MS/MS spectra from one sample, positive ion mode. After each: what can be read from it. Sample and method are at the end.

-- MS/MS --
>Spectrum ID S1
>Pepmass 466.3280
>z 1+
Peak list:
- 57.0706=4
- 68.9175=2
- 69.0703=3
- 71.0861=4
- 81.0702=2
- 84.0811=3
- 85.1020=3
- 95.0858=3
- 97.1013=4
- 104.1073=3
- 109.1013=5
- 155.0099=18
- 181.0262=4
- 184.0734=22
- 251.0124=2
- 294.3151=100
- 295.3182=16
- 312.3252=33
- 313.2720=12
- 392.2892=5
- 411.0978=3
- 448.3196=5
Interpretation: Likely formula C23H48NO6P ([M+H]+, ion C23H49NO6P+). Retention time: 744 s. Energy setting: 30.
Peak assignments: 448.3196 = C23H47NO5P+; 294.3151 = C20H40N+; 184.0734 = C5H15NO4P+; 155.0099 = C3H8O5P+; 109.1013 = C8H13+; 57.0706 = C4H9+
Ranked candidates for C23H48NO6P [M+H]+: CCCCCCCCC=CCCCCCCCCNCCOP(=O)(O)OCC(O)CO (in silico) (0.09); none of these (0.91)

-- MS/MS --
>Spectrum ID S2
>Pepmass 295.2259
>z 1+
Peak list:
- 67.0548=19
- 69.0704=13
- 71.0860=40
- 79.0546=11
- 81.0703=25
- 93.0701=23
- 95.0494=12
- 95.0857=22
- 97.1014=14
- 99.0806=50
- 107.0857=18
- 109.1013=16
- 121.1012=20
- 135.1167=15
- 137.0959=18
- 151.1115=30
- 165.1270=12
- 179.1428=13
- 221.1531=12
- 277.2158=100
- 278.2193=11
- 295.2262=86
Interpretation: Ion formula C18H31O3+; adduct and structure open. Retention time: 746 s. Energy setting: 30.
Peak assignments: 295.2262 = C18H31O3+ precursor; 277.2158 = C18H29O2+; 221.1531 = C14H21O2+; 179.1428 = C12H19O+; 165.1270 = C11H17O+; 151.1115 = C10H15O+; 137.0959 = C9H13O+; 135.1167 = C10H15+; 121.1012 = C9H13+; 109.1013 = C8H13+; 107.0857 = C8H11+; 99.0806 = C6H11O+; 97.1014 = C7H13+; 95.0857 = C7H11+; 95.0494 = C6H7O+; 93.0701 = C7H9+; 81.0703 = C6H9+; 79.0546 = C6H7+; 71.0860 = C5H11+; 69.0704 = C5H9+; 67.0548 = C5H7+

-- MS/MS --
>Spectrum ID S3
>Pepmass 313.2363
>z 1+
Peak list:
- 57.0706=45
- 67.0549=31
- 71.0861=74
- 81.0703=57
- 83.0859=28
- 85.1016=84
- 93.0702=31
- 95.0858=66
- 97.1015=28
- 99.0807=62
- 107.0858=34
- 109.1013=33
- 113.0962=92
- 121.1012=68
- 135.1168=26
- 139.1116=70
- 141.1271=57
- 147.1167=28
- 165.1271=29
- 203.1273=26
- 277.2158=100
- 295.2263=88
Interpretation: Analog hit: FA 18:1;O2 | [M+H-H2O]+ | delta +15.9949 | +O. Ion formula C18H33O4+. Most simply an extra oxygen (hydroxylated or oxidized form), position undetermined. The link is tentative. Retention time: 746 s. Energy setting: 30.
Peak assignments: 295.2263 = C18H31O3+; 277.2158 = C18H29O2+; 165.1271 = C11H17O+; 147.1167 = C11H15+; 139.1116 = C9H15O+; 135.1168 = C10H15+; 121.1012 = C9H13+; 113.0962 = C7H13O+; 109.1013 = C8H13+; 107.0858 = C8H11+; 99.0807 = C6H11O+; 97.1015 = C7H13+; 95.0858 = C7H11+; 93.0702 = C7H9+; 85.1016 = C6H13+; 83.0859 = C6H11+; 81.0703 = C6H9+; 71.0861 = C5H11+; 67.0549 = C5H7+; 57.0706 = C4H9+

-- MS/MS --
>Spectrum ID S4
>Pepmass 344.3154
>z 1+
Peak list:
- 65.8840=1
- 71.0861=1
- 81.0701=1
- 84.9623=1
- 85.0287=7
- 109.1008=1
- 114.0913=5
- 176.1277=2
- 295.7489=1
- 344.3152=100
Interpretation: Ion formula probably C20H42NO3+. Retention time: 746 s. Energy setting: 30.
Peak assignments: 344.3152 = C20H42NO3+ precursor; 176.1277 = C8H18NO3+; 114.0913 = C6H12NO+; 109.1008 = C8H13+; 85.0287 = C4H5O2+; 81.0701 = C6H9+; 71.0861 = C5H11+

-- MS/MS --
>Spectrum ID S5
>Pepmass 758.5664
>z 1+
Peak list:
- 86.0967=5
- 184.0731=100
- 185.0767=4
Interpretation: Level 3: PC 34:2 | C42H80NO8P | [M+H]+. Retention time: 746 s. Energy setting: 30.
Peak assignments: 184.0731 = C5H15NO4P+; 86.0967 = C5H12N+

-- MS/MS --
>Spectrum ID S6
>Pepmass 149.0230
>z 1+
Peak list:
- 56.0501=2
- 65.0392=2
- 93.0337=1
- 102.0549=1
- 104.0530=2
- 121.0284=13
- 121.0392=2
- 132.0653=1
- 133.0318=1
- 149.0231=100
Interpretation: Ion formula C8H5O3+; adduct and structure open. Retention time: 747 s. Energy setting: 30.
Peak assignments: 149.0231 = C8H5O3+ precursor; 121.0284 = C7H5O2+; 93.0337 = C6H5O+; 65.0392 = C5H5+

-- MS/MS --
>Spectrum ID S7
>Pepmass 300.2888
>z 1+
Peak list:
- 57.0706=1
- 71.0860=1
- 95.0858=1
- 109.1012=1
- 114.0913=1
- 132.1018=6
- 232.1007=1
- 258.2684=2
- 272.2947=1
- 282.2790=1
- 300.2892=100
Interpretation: Ion formula C18H38NO2+; adduct and structure open. Retention time: 747 s. Energy setting: 30.
Peak assignments: 300.2892 = C18H38NO2+ precursor; 282.2790 = C18H36NO+; 272.2947 = C17H38NO+; 132.1018 = C6H14NO2+; 114.0913 = C6H12NO+; 109.1012 = C8H13+; 95.0858 = C7H11+; 71.0860 = C5H11+; 57.0706 = C4H9+

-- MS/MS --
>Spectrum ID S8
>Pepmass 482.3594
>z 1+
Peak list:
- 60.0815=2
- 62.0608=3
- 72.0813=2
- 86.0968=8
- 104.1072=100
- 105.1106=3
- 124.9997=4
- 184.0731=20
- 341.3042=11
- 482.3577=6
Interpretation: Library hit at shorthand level: LPC O-16:0 | C24H52NO6P | [M+H]+. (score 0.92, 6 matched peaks). Retention time: 748 s. Energy setting: 30.
Peak assignments: 482.3577 = C24H53NO6P+ precursor; 184.0731 = C5H15NO4P+; 124.9997 = C2H6O4P+; 104.1072 = C5H14NO+; 86.0968 = C5H12N+; 60.0815 = C3H10N+

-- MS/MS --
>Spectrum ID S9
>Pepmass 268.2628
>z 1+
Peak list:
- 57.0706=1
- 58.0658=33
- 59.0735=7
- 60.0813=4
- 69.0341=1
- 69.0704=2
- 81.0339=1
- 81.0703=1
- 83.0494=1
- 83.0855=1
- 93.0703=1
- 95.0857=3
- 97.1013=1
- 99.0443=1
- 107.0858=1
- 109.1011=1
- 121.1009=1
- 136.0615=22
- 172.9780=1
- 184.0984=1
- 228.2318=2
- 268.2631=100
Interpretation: Ion formula C17H34NO+; adduct and structure open. Retention time: 748 s. Energy setting: 30.
Peak assignments: 268.2631 = C17H34NO+ precursor; 228.2318 = C14H30NO+; 95.0857 = C7H11+; 69.0704 = C5H9+; 60.0813 = C3H10N+; 58.0658 = C3H8N+

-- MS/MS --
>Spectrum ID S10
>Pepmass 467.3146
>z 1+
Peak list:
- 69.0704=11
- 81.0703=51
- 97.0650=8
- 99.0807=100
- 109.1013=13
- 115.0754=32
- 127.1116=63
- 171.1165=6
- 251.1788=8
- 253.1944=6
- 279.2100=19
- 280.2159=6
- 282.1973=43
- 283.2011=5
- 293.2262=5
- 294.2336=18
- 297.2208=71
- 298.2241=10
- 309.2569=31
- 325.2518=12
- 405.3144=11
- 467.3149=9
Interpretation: Ion formula probably C30H43O4+. Retention time: 749 s. Energy setting: 30.
Peak assignments: 467.3149 = C30H43O4+ precursor; 405.3144 = C29H41O+; 309.2569 = C23H33+; 297.2208 = C21H29O+; 294.2336 = C22H30+•; 293.2262 = C22H29+; 282.1973 = C20H26O+•; 253.1944 = C19H25+; 251.1788 = C19H23+; 171.1165 = C13H15+; 127.1116 = C8H15O+; 115.0754 = C6H11O2+; 109.1013 = C8H13+; 99.0807 = C6H11O+; 97.0650 = C6H9O+; 81.0703 = C6H9+; 69.0704 = C5H9+

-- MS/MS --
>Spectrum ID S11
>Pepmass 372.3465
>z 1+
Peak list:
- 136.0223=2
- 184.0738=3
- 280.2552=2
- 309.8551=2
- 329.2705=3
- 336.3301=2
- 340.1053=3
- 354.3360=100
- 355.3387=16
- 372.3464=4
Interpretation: Ion formula C22H46NO3+; adduct and structure open. Retention time: 750 s. Energy setting: 30.
Peak assignments: 372.3464 = C22H46NO3+ precursor; 354.3360 = C22H44NO2+

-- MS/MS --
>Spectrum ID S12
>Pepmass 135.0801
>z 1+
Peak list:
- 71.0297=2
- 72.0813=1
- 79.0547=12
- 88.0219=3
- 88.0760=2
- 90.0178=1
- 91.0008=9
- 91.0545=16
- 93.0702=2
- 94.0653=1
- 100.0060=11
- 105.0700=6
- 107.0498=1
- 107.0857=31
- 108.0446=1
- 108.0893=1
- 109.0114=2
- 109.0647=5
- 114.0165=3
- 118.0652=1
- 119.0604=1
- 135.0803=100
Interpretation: Likely formula C9H10O ([M+H]+, ion C9H11O+). Retention time: 750 s. Energy setting: 30.
Peak assignments: 135.0803 = C9H11O+ precursor; 109.0647 = C7H9O+; 107.0857 = C8H11+; 107.0498 = C7H7O+; 105.0700 = C8H9+; 93.0702 = C7H9+; 91.0545 = C7H7+; 79.0547 = C6H7+
Ranked candidates for C9H10O [M+H]+: 2,4-Dimethylbenzaldehyde, Cc1ccc(C=O)c(C)c1 (0.11); 3,4-Dimethylbenzaldehyde, Cc1ccc(C=O)cc1C (0.09); 3,5-Dimethylbenzaldehyde, Cc1cc(C)cc(C=O)c1 (0.05); 2,3-Dimethylbenzaldehyde, Cc1cccc(C=O)c1C (0.04); none of these (0.71)

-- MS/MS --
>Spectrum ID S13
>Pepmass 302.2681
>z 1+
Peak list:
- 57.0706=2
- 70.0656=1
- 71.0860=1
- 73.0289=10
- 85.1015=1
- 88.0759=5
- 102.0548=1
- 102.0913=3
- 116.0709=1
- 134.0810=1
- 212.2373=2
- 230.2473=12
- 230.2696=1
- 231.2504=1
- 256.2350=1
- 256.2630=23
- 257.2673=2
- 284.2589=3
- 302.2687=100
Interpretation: Likely formula C17H35NO3 ([M+H]+, ion C17H36NO3+). Retention time: 750 s. Energy setting: 30.
Peak assignments: 302.2687 = C17H36NO3+ precursor; 284.2589 = C17H34NO2+; 256.2630 = C16H34NO+; 230.2473 = C14H32NO+; 212.2373 = C14H30N+; 134.0810 = C5H12NO3+; 102.0913 = C5H12NO+; 88.0759 = C4H10NO+; 73.0289 = C3H5O2+; 71.0860 = C5H11+; 57.0706 = C4H9+

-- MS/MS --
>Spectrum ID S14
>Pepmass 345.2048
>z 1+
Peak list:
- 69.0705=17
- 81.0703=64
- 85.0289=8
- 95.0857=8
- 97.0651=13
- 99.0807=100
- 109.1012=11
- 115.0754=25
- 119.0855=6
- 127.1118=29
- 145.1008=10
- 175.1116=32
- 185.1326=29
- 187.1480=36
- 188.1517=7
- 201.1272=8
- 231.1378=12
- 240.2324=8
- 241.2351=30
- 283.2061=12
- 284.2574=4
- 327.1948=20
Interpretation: Ion formula C21H29O4+; adduct and structure open. Retention time: 750 s. Energy setting: 30.
Peak assignments: 327.1948 = C21H27O3+; 283.2061 = C20H27O+; 231.1378 = C15H19O2+; 201.1272 = C14H17O+; 187.1480 = C14H19+; 185.1326 = C14H17+; 175.1116 = C12H15O+; 145.1008 = C11H13+; 127.1118 = C8H15O+; 119.0855 = C9H11+; 115.0754 = C6H11O2+; 109.1012 = C8H13+; 99.0807 = C6H11O+; 97.0651 = C6H9O+; 95.0857 = C7H11+; 85.0289 = C4H5O2+; 81.0703 = C6H9+; 69.0705 = C5H9+

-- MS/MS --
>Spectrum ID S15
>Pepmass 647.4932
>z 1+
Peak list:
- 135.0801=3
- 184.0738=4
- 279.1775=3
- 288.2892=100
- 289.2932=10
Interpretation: No annotation. Retention time: 751 s. Energy setting: 30.

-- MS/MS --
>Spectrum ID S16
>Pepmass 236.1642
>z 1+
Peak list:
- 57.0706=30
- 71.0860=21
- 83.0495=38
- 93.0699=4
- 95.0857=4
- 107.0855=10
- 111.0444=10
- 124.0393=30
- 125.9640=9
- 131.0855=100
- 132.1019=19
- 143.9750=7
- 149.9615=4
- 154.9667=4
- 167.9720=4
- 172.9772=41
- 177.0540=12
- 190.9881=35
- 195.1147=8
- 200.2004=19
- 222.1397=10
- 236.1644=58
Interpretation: Ion formula C14H22NO2+; adduct and structure open. Retention time: 751 s. Energy setting: 30.
Peak assignments: 236.1644 = C14H22NO2+ precursor; 132.1019 = C6H14NO2+; 131.0855 = C10H11+; 124.0393 = C6H6NO2+; 111.0444 = C6H7O2+; 107.0855 = C8H11+; 83.0495 = C5H7O+; 71.0860 = C5H11+; 57.0706 = C4H9+

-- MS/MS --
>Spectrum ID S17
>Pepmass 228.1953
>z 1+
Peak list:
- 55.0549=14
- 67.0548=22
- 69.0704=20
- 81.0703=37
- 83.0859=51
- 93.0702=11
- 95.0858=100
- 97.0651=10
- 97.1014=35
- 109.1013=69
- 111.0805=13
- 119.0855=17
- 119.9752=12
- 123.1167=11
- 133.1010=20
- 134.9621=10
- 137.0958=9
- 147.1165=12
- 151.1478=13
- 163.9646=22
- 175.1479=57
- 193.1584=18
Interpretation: Ion formula C13H26NO2+; adduct and structure open. Retention time: 752 s. Energy setting: 30.
Peak assignments: 193.1584 = C13H21O+; 175.1479 = C13H19+; 151.1478 = C11H19+; 147.1165 = C11H15+; 133.1010 = C10H13+; 123.1167 = C9H15+; 119.0855 = C9H11+; 111.0805 = C7H11O+; 109.1013 = C8H13+; 97.1014 = C7H13+; 97.0651 = C6H9O+; 95.0858 = C7H11+; 93.0702 = C7H9+; 83.0859 = C6H11+; 81.0703 = C6H9+; 69.0704 = C5H9+; 67.0548 = C5H7+; 55.0549 = C4H7+

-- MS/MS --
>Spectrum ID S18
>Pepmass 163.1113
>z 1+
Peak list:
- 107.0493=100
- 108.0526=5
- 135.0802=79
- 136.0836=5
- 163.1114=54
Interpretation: Ion formula C11H15O+; adduct and structure open. Retention time: 753 s. Energy setting: 30.
Peak assignments: 163.1114 = C11H15O+ precursor; 135.0802 = C9H11O+; 107.0493 = C7H7O+
Ranked candidates for C11H16O2 [M+H-H2O]+: 1-(4-ethoxyphenyl)propan-1-ol, CCOc1ccc(C(O)CC)cc1 (0.18); none of these (0.82)

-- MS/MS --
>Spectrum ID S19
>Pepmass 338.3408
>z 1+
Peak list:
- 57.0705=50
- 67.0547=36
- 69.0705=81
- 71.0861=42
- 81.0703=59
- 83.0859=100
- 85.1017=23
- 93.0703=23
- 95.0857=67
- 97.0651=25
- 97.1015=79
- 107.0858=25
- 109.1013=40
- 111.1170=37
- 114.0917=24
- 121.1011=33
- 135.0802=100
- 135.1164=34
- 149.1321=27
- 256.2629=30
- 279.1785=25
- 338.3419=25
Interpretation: [M+H]+ of C22H43NO. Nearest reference: FA 22:1 amide; the fit is partial. Retention time: 753 s. Energy setting: 30.
Peak assignments: 338.3419 = C22H44NO+ precursor; 149.1321 = C11H17+; 135.1164 = C10H15+; 121.1011 = C9H13+; 114.0917 = C6H12NO+; 111.1170 = C8H15+; 109.1013 = C8H13+; 107.0858 = C8H11+; 97.1015 = C7H13+; 97.0651 = C6H9O+; 95.0857 = C7H11+; 93.0703 = C7H9+; 85.1017 = C6H13+; 83.0859 = C6H11+; 81.0703 = C6H9+; 71.0861 = C5H11+; 69.0705 = C5H9+; 67.0547 = C5H7+; 57.0705 = C4H9+

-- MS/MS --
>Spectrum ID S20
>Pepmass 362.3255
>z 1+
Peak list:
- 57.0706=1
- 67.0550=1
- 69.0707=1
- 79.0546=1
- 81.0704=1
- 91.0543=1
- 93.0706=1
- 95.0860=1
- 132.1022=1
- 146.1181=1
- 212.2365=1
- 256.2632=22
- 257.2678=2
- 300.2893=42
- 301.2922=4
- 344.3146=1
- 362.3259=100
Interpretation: Likely formula C20H43NO4 ([M+H]+, ion C20H44NO4+). Class: Organonitrogen compounds. Retention time: 754 s. Energy setting: 30.
Peak assignments: 362.3259 = C20H44NO4+ precursor; 300.2893 = C18H38NO2+; 256.2632 = C16H34NO+
Ranked candidates for C20H43NO4 [M+H]+: CCCCCCCCCCCCN(CCOCCO)CCOCCO (0.36); none of these (0.64)

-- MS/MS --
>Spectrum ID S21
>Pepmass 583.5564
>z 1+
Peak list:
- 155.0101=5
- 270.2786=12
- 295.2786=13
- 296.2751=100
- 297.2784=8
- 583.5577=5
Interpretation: No annotation. Retention time: 756 s. Energy setting: 30.

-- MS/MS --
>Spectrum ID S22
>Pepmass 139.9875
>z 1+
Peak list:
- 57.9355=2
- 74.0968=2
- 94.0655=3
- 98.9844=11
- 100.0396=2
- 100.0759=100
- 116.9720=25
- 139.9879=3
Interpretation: Unassigned. Retention time: 756 s. Energy setting: 30.

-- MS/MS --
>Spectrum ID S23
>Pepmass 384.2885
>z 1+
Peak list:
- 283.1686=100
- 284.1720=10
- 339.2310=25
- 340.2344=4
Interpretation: Ion formula C25H38NO2+; adduct and structure open. Class: Benzene and substituted derivatives. Retention time: 756 s. Energy setting: 30.
Peak assignments: 339.2310 = C23H31O2+; 283.1686 = C19H23O2+

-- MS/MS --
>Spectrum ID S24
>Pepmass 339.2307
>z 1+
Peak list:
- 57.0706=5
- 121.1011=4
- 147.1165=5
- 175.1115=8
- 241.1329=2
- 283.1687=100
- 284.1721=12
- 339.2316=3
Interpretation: Ion formula C23H31O2+; adduct and structure open. Retention time: 757 s. Energy setting: 30.
Peak assignments: 339.2316 = C23H31O2+ precursor; 283.1687 = C19H23O2+; 175.1115 = C12H15O+; 147.1165 = C11H15+; 57.0706 = C4H9+

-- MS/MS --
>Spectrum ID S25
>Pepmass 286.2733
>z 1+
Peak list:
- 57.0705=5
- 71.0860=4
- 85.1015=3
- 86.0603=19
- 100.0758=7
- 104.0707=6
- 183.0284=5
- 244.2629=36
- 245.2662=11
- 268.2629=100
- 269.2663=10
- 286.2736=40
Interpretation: Likely formula C17H35NO2 ([M+H]+, ion C17H36NO2+). Retention time: 758 s. Energy setting: 30.
Peak assignments: 286.2736 = C17H36NO2+ precursor; 268.2629 = C17H34NO+; 244.2629 = C15H34NO+; 104.0707 = C4H10NO2+; 100.0758 = C5H10NO+; 86.0603 = C4H8NO+; 71.0860 = C5H11+; 57.0705 = C4H9+

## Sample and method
Sample origin: Mus musculus
Instrument: Thermo Q Exactive Orbitrap
Sample metadata: treatment: unilateral ischemia-reperfusion (UIR); material: kidney; time: day 21 after surgery; strain: C57BL/6; method: positive mode; chromatography: Reversed phase; ACQUITY UPLC® HSS T3 column
Data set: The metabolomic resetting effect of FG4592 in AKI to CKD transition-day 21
